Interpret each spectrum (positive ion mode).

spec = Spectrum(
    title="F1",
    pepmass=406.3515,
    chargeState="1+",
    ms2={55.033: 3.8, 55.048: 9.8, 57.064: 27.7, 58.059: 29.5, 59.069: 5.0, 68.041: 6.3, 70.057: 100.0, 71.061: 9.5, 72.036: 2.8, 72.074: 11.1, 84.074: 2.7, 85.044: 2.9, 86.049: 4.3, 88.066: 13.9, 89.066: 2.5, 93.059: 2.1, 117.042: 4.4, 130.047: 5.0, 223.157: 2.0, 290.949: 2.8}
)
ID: Unassigned. Retention 122 s.

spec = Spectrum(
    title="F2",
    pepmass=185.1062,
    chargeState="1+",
    ms2={51.022: (68.8, "C4H3+"), 53.038: (40.9, "C4H5+"), 54.040: 45.8, 63.021: (23.8, "C5H3+"), 64.016: 11.3, 64.029: 19.4, 65.038: (64.0, "C5H5+"), 66.046: 43.3, 78.037: 27.8, 79.041: 10.5, 80.049: (100.0, "C5H6N+"), 81.054: 33.9, 89.038: (31.4, "C7H5+ (C5H8N2 lost)"), 90.030: 9.6, 90.043: 10.7, 92.048: (32.0, "C6H6N+ (C6H7N lost)"), 93.059: 26.3, 115.052: (9.9, "C9H7+ (C3H6N2 lost)"), 129.070: (16.1, "C10H9+ (C2H4N2 lost)"), 139.054: (21.5, "C11H7+ (CH6N2 lost)"), 140.054: 16.7, 155.073: 9.6}
)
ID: Ion C12H13N2+, likely [M+H]+ of C12H12N2; structure open. (p = 0.98). Retention 113 s.

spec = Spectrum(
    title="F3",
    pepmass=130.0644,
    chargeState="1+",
    ms2={50.014: 32.7, 51.023: (100.0, "C4H3+ (C5H5N lost)"), 52.026: 11.7, 53.037: 7.8, 63.021: 8.4, 74.015: 20.4, 76.026: 8.6, 77.038: (5.5, "C6H5+ (C3H3N lost)"), 78.042: 4.7, 89.036: 5.9, 90.903: 2.4}
)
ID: C9H7N, [M+H]+: Quinoline or an isomer (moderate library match). c1ccc2ncccc2c1. Class: Organoheterocyclic compounds > Quinolines and derivatives. Retention 94 s.

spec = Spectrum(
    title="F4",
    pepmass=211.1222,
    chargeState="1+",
    ms2={51.023: (35.9, "C4H3+"), 52.025: 24.2, 53.027: 11.4, 53.037: (15.6, "C4H5+"), 54.032: (14.2, "C3H4N+"), 63.024: (22.0, "C5H3+"), 65.037: (46.9, "C5H5+"), 66.047: 13.3, 77.038: (87.2, "C6H5+"), 80.049: (19.8, "C5H6N+"), 91.053: (100.0, "C7H7+"), 102.051: 6.9, 115.053: (33.4, "C9H7+ (C5H8N2 lost)"), 117.056: 9.6, 127.054: (22.6, "C10H7+ (C4H8N2 lost)"), 128.053: 9.9, 139.055: (29.5, "C11H7+ (C3H8N2 lost)"), 140.048: (48.1, "C10H6N+ (C4H9N lost)"), 155.060: (8.8, "C10H7N2+ (C4H8 lost)"), 166.064: (42.9, "C12H8N+ (C2H7N lost)"), 167.072: 49.7, 168.079: (9.2, "C12H10N+ (C2H5N lost)")}
)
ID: Ion C14H15N2+, likely [M+H]+ of C14H14N2; structure open. (p = 0.87). Retention 113 s.
Possible structures for C14H14N2 [M+H]+ (probability): 7% N,N-diphenylaziridin-1-amine, c1ccc(N(c2ccccc2)N2CC2)cc1 | 5% 2-ethenyl-1,1-diphenylhydrazine, C=CNN(c1ccccc1)c1ccccc1 | 88% none of these

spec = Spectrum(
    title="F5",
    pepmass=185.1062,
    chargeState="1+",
    ms2={51.023: (80.2, "C4H3+"), 52.016: (15.4, "C3H2N+"), 53.038: (74.0, "C4H5+"), 54.016: 13.7, 54.034: (22.0, "C3H4N+"), 63.021: (20.2, "C5H3+"), 65.039: (34.6, "C5H5+"), 66.046: 26.5, 67.043: 12.5, 74.018: 19.9, 75.021: 12.6, 77.035: 12.9, 80.050: (100.0, "C5H6N+"), 81.051: 22.4, 89.037: (18.0, "C7H5+ (C5H8N2 lost)"), 92.047: 12.0, 93.056: 29.5, 102.045: 11.7, 107.058: 20.9, 114.037: 20.3, 139.051: 19.0, 140.053: 24.9}
)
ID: Ion C12H13N2+, likely [M+H]+ of C12H12N2; structure open. (p = 0.96). Retention 114 s.

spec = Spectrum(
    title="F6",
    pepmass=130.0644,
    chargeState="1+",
    ms2={50.015: 46.9, 51.023: (100.0, "C4H3+ (C5H5N lost)"), 52.025: 13.8, 58.997: 4.0, 62.013: 6.8, 63.021: 10.7, 65.038: 4.3, 74.014: 13.8, 75.022: 9.2, 77.037: (10.3, "C6H5+ phenyl"), 79.041: 2.8, 90.045: 2.5, 115.052: 2.7}
)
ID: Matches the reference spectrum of Quinoline. Formula C9H7N, ion [M+H]+, structure c1ccc2ncccc2c1. Retention 100 s.

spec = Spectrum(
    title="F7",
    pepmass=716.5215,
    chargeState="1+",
    ms2={55.054: (71.6, "C4H7+"), 56.057: 9.6, 57.069: (42.1, "C4H9+"), 59.051: 6.9, 67.053: (46.9, "C5H7+"), 69.069: (100.0, "C5H9+"), 71.086: (8.1, "C5H11+"), 77.039: (11.4, "C6H5+"), 79.055: (9.9, "C6H7+"), 81.069: (70.3, "C6H9+"), 83.084: (47.8, "C6H11+"), 85.098: 7.7, 91.054: (9.1, "C7H7+"), 93.070: (11.6, "C7H9+"), 95.084: (38.7, "C7H11+"), 97.101: (12.5, "C7H13+"), 107.084: (9.1, "C8H11+"), 109.102: (10.0, "C8H13+"), 121.101: (12.3, "C9H13+"), 123.115: (8.3, "C9H15+"), 135.115: (9.6, "C10H15+"), 280.258: 5.8}
)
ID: Tentative composition C39H75NO8P+. (p = 0.85). Retention 138 s.

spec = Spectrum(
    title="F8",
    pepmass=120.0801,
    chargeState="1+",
    ms2={50.001: (57.5, "C3N+ (C5H10 lost)"), 51.009: 100.0, 52.009: 17.2, 53.024: 2.1, 61.998: 13.6, 73.995: 14.3, 74.999: 6.7}
)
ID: Composition C8H10N+; not identified further. (p = 0.99). Retention 92 s.

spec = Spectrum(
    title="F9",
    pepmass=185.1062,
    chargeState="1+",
    ms2={51.021: 82.6, 52.030: 25.7, 53.037: (95.2, "C4H5+"), 54.036: 35.8, 63.022: (46.0, "C5H3+"), 65.022: 21.1, 65.038: (84.4, "C5H5+"), 66.044: 39.2, 67.040: 9.9, 68.048: 12.9, 77.037: (23.7, "C6H5+"), 78.044: 11.8, 80.049: (100.0, "C5H6N+"), 81.058: 33.8, 89.037: (19.0, "C7H5+ (C5H8N2 lost)"), 92.049: (22.7, "C6H6N+ (C6H7N lost)"), 93.057: 29.9, 107.060: (37.3, "C6H7N2+ (C6H6 lost)"), 137.034: 11.2, 139.051: 38.5, 140.047: 34.1, 156.056: 11.0}
)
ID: Ion C12H13N2+, likely [M+H]+ of C12H12N2; structure open. (p = 0.97). Retention 114 s.

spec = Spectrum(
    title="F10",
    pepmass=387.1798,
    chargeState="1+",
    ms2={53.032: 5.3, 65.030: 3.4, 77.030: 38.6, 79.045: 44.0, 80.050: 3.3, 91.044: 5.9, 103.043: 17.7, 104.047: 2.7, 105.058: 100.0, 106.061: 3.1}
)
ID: Unassigned. Retention 126 s.

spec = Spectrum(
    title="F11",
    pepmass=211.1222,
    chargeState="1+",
    ms2={50.014: 14.9, 51.023: (75.6, "C4H3+"), 52.022: 10.3, 63.022: (19.7, "C5H3+"), 65.038: (59.5, "C5H5+"), 66.046: 10.4, 77.037: (100.0, "C6H5+"), 89.037: (11.0, "C7H5+"), 90.045: 9.0, 91.051: 30.4, 92.052: 11.6, 93.055: 10.3, 101.036: 18.0, 113.035: 14.9, 115.053: (27.3, "C9H7+ (C5H8N2 lost)"), 118.063: (18.1, "C8H8N+ (C6H7N lost)"), 127.054: (21.5, "C10H7+ (C4H8N2 lost)"), 139.054: (40.6, "C11H7+ (C3H8N2 lost)"), 140.054: 19.2, 141.067: 9.9, 166.065: (42.2, "C12H8N+ (C2H7N lost)"), 167.069: 38.5}
)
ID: Ion C14H15N2+, likely [M+H]+ of C14H14N2; structure open. (p = 0.89). Retention 115 s.
Possible structures for C14H14N2 [M+H]+ (probability): 7% N,N-diphenylaziridin-1-amine, c1ccc(N(c2ccccc2)N2CC2)cc1 | 5% 2-ethenyl-1,1-diphenylhydrazine, C=CNN(c1ccccc1)c1ccccc1 | 88% none of these

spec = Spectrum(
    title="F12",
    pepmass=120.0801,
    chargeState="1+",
    ms2={50.014: 46.0, 51.022: (100.0, "C4H3+ (C4H7N lost)"), 53.037: (7.0, "C4H5+ (C4H5N lost)"), 54.032: 2.4, 55.933: 15.8, 61.007: 2.4, 63.023: (7.0, "C5H3+ (C3H7N lost)"), 74.011: 9.8, 76.027: 4.7, 77.038: (19.6, "C6H5+ (C2H5N lost)"), 79.041: 11.1}
)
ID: Composition C8H10N+; not identified further. (p = 1.00). Retention 93 s.

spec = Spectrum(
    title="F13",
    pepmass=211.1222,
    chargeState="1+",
    ms2={51.023: (100.0, "C4H3+"), 63.022: (28.8, "C5H3+"), 65.037: (51.6, "C5H5+"), 66.043: 21.9, 76.029: 11.0, 77.037: 51.4, 78.041: 46.8, 89.035: 19.6, 91.052: (71.2, "C7H7+"), 92.054: 27.0, 101.035: 11.0, 102.046: 12.0, 115.052: (40.1, "C9H7+ (C5H8N2 lost)"), 117.056: 26.9, 126.040: 15.9, 127.038: 9.8, 128.061: 11.0, 139.053: (58.8, "C11H7+ (C3H8N2 lost)"), 140.050: (40.5, "C10H6N+ (C4H9N lost)"), 152.064: 9.9, 166.063: (29.4, "C12H8N+ (C2H7N lost)"), 167.072: 21.8}
)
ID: Ion C14H15N2+, likely [M+H]+ of C14H14N2; structure open. (p = 0.87). Retention 115 s.
Possible structures for C14H14N2 [M+H]+ (probability): 7% N,N-diphenylaziridin-1-amine, c1ccc(N(c2ccccc2)N2CC2)cc1 | 5% 2-ethenyl-1,1-diphenylhydrazine, C=CNN(c1ccccc1)c1ccccc1 | 88% none of these

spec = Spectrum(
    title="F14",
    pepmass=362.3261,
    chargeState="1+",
    ms2={55.053: (12.9, "C4H7+"), 56.049: (19.8, "C3H6N+"), 57.070: (61.2, "C4H9+"), 58.065: (19.8, "C3H8N+"), 68.050: (8.4, "C4H6N+"), 69.055: 5.4, 70.066: (100.0, "C4H8N+"), 71.070: 9.7, 88.074: (20.2, "C4H10NO+"), 140.055: 2.2, 151.060: 5.8, 157.035: 7.5, 207.087: 5.8, 208.088: 4.1}
)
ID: Ion C20H44NO4+, likely [M+H]+ of C20H43NO4; structure open. Class: Organonitrogen compounds. (p = 0.93). Retention 119 s.
Possible structures for C20H43NO4 [M+H]+ (probability): 22% CCCCCCCCCCCCN(CCOCCO)CCOCCO | 5% CCCCCCCCCCCCOCCOCCN(CCO)CCO (in silico) | 73% none of these

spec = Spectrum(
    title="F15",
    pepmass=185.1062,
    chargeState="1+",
    ms2={51.022: (66.8, "C4H3+"), 53.038: (54.8, "C4H5+"), 54.040: 21.5, 63.021: (21.2, "C5H3+"), 65.037: (59.2, "C5H5+"), 66.045: 39.9, 76.035: 7.9, 77.037: (18.1, "C6H5+"), 78.032: 8.8, 80.048: (100.0, "C5H6N+"), 81.057: 8.1, 88.027: 7.8, 89.038: (12.4, "C7H5+ (C5H8N2 lost)"), 90.030: 7.3, 92.048: (16.6, "C6H6N+ (C6H7N lost)"), 93.053: 8.7, 108.062: 9.0, 113.036: 9.2, 115.049: 15.1, 116.050: (7.7, "C8H6N+ (C4H7N lost)"), 139.052: (26.1, "C11H7+ (CH6N2 lost)"), 140.050: (13.6, "C10H6N+ (C2H7N lost)")}
)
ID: Ion C12H13N2+, likely [M+H]+ of C12H12N2; structure open. (p = 0.99). Retention 112 s.

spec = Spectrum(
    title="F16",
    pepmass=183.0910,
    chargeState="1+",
    ms2={51.022: (100.0, "C4H3+"), 52.031: 26.0, 53.039: (24.9, "C4H5+"), 63.022: (59.4, "C5H3+"), 65.024: 11.5, 65.037: (23.8, "C5H5+"), 74.012: 12.5, 77.037: (61.8, "C6H5+"), 80.048: (11.3, "C5H6N+"), 89.038: (45.5, "C7H5+ (C5H6N2 lost)"), 98.013: 13.7, 101.039: (27.7, "C8H5+ (C4H6N2 lost)"), 102.045: 11.3, 113.038: (15.2, "C9H5+ (C3H6N2 lost)"), 126.048: 17.2, 127.054: (25.3, "C10H7+ (C2H4N2 lost)"), 128.049: (22.3, "C9H6N+ (C3H5N lost)"), 139.051: 33.7, 140.046: 12.3, 141.053: 16.7, 153.059: 15.6, 164.051: 14.5}
)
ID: Ion C12H11N2+, likely [M+H]+ of C12H10N2; structure open. (p = 0.96). Retention 108 s.
Possible structures for C12H10N2 [M+H]+ (probability): 7% 5,10-dihydrophenazine, c1ccc2c(c1)Nc1ccccc1N2 | 5% 9H-carbazol-3-amine, Nc1ccc2[nH]c3ccccc3c2c1 | 88% none of these

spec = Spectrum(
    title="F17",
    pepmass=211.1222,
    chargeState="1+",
    ms2={51.022: (100.0, "C4H3+"), 63.021: (29.6, "C5H3+"), 64.031: 19.8, 65.039: (30.0, "C5H5+"), 66.046: 37.8, 77.038: (73.8, "C6H5+"), 78.043: 15.0, 88.028: 14.0, 89.037: (55.2, "C7H5+"), 90.048: 10.4, 91.053: (73.8, "C7H7+"), 101.035: 11.1, 106.065: (17.4, "C7H8N+"), 113.037: (10.9, "C9H5+ (C5H10N2 lost)"), 115.054: (43.2, "C9H7+ (C5H8N2 lost)"), 117.055: 22.9, 127.051: 16.7, 139.052: 32.7, 140.052: 31.1, 166.064: (27.8, "C12H8N+ (C2H7N lost)"), 167.074: 46.8, 168.075: 20.1}
)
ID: Ion C14H15N2+, likely [M+H]+ of C14H14N2; structure open. (p = 0.88). Retention 113 s.
Possible structures for C14H14N2 [M+H]+ (probability): 7% N,N-diphenylaziridin-1-amine, c1ccc(N(c2ccccc2)N2CC2)cc1 | 5% 2-ethenyl-1,1-diphenylhydrazine, C=CNN(c1ccccc1)c1ccccc1 | 88% none of these

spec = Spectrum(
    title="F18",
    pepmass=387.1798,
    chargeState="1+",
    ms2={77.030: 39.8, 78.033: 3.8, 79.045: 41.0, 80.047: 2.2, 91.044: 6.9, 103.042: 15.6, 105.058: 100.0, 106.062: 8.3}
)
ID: Not annotated. Retention 116 s.

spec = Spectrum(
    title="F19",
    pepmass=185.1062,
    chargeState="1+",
    ms2={51.022: (38.5, "C4H3+"), 53.012: (22.9, "C2HN2+"), 53.039: (46.7, "C4H5+"), 54.033: (88.0, "C3H4N+"), 54.040: 68.2, 63.023: (79.5, "C5H3+"), 64.024: 21.2, 65.038: (100.0, "C5H5+"), 66.046: 39.8, 67.039: 15.2, 67.048: 36.0, 80.050: (60.2, "C5H6N+"), 81.051: 19.3, 82.062: 19.5, 89.036: 64.6, 90.045: 17.5, 92.048: (26.4, "C6H6N+ (C6H7N lost)"), 93.059: 29.6, 107.059: (40.1, "C6H7N2+ (C6H6 lost)"), 108.065: 15.5, 139.052: 55.2, 140.045: 23.0}
)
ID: Ion C12H13N2+, likely [M+H]+ of C12H12N2; structure open. (p = 0.96). Retention 115 s.

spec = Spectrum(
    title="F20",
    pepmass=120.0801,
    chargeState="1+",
    ms2={50.014: 76.2, 51.023: (100.0, "C4H3+ (C4H7N lost)"), 52.027: 5.7, 53.002: 3.9, 53.998: 9.2, 55.937: 9.4, 62.015: 15.6, 63.022: (8.4, "C5H3+ (C3H7N lost)"), 65.035: 2.9, 74.018: 31.9}
)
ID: Composition C8H10N+; not identified further. (p = 0.92). Retention 94 s.

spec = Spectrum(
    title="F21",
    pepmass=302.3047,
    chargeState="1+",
    ms2={54.032: (26.4, "C3H4N+"), 55.041: 31.4, 56.047: 5.1, 57.071: (80.0, "C4H9+"), 68.049: (13.3, "C4H6N+"), 70.066: (100.0, "C4H8N+"), 74.059: (20.4, "C3H8NO+"), 115.055: 17.2, 118.065: 5.4}
)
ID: Ion C18H40NO2+, likely [M+H]+ of C18H39NO2; structure open. Class: Organonitrogen compounds. (p = 0.92). Retention 135 s.
Possible structures for C18H39NO2 [M+H]+ (probability): 10% 2,2'-(Tetradecylimino)diethanol, CCCCCCCCCCCCCCN(CCO)CCO | 90% none of these

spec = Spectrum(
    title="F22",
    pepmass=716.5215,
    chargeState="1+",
    ms2={55.053: (100.0, "C4H7+"), 56.057: 14.1, 57.070: (29.3, "C4H9+"), 67.054: (50.3, "C5H7+"), 69.069: (99.5, "C5H9+"), 71.087: 10.9, 79.054: (18.8, "C6H7+"), 81.069: (31.5, "C6H9+"), 83.085: (57.6, "C6H11+"), 85.061: 5.9, 85.100: (8.4, "C6H13+"), 93.068: (18.7, "C7H9+"), 95.084: (37.4, "C7H11+"), 96.085: 8.3, 97.100: (21.3, "C7H13+"), 98.106: 5.3, 107.086: (10.0, "C8H11+"), 109.100: (18.6, "C8H13+"), 121.098: 27.9, 135.115: (9.9, "C10H15+"), 149.132: (5.7, "C11H17+"), 512.967: 5.9}
)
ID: Tentative composition C39H75NO8P+. Class: Glycerophospholipids. (p = 0.85). Retention 135 s.

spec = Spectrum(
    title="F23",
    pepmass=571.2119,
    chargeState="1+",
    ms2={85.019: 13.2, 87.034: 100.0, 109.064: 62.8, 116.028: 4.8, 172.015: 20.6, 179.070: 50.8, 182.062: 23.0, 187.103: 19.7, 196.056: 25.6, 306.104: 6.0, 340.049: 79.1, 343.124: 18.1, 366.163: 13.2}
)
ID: No confident match or formula. Retention 101 s.

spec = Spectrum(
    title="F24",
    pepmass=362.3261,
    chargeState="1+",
    ms2={55.053: (10.2, "C4H7+"), 56.048: 24.9, 57.069: (71.3, "C4H9+"), 58.065: (27.8, "C3H8N+"), 70.065: (100.0, "C4H8N+"), 71.061: 5.0, 71.084: (6.6, "C5H11+"), 74.059: 2.9, 84.077: 9.6, 86.057: 6.0, 88.074: (10.2, "C4H10NO+"), 102.091: (11.8, "C5H12NO+"), 103.094: 3.4, 105.067: 3.1, 176.829: 3.1, 235.103: 2.3}
)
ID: Ion C20H44NO4+, likely [M+H]+ of C20H43NO4; structure open. Class: Organonitrogen compounds. (p = 0.93). Retention 120 s.
Possible structures for C20H43NO4 [M+H]+ (probability): 22% CCCCCCCCCCCCN(CCOCCO)CCOCCO | 5% CCCCCCCCCCCCOCCOCCN(CCO)CCO (in silico) | 73% none of these

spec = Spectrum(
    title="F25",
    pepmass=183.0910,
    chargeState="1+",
    ms2={51.022: (100.0, "C4H3+"), 53.038: (24.5, "C4H5+"), 62.014: 28.0, 63.021: 74.1, 64.029: 22.1, 65.037: 27.1, 75.022: 27.5, 76.028: 26.2, 77.038: (96.0, "C6H5+"), 78.042: 25.1, 87.023: 28.4, 89.040: 45.5, 90.042: 34.4, 102.045: 34.1, 113.038: (32.1, "C9H5+ (C3H6N2 lost)"), 115.054: (35.4, "C9H7+ (C3H4N2 lost)"), 126.043: 35.2, 127.052: (30.5, "C10H7+ (C2H4N2 lost)"), 128.052: 69.7, 129.062: 23.1, 139.053: (32.8, "C11H7+ (CH4N2 lost)"), 140.052: 34.0}
)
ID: Ion C12H11N2+, likely [M+H]+ of C12H10N2; structure open. (p = 0.97). Retention 106 s.
Possible structures for C12H10N2 [M+H]+ (probability): 7% 5,10-dihydrophenazine, c1ccc2c(c1)Nc1ccccc1N2 | 5% 9H-carbazol-3-amine, Nc1ccc2[nH]c3ccccc3c2c1 | 88% none of these

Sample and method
Sample origin: Antarctic bacteria
MS platform: Agilent QTOF
Medium: M2
Dataset: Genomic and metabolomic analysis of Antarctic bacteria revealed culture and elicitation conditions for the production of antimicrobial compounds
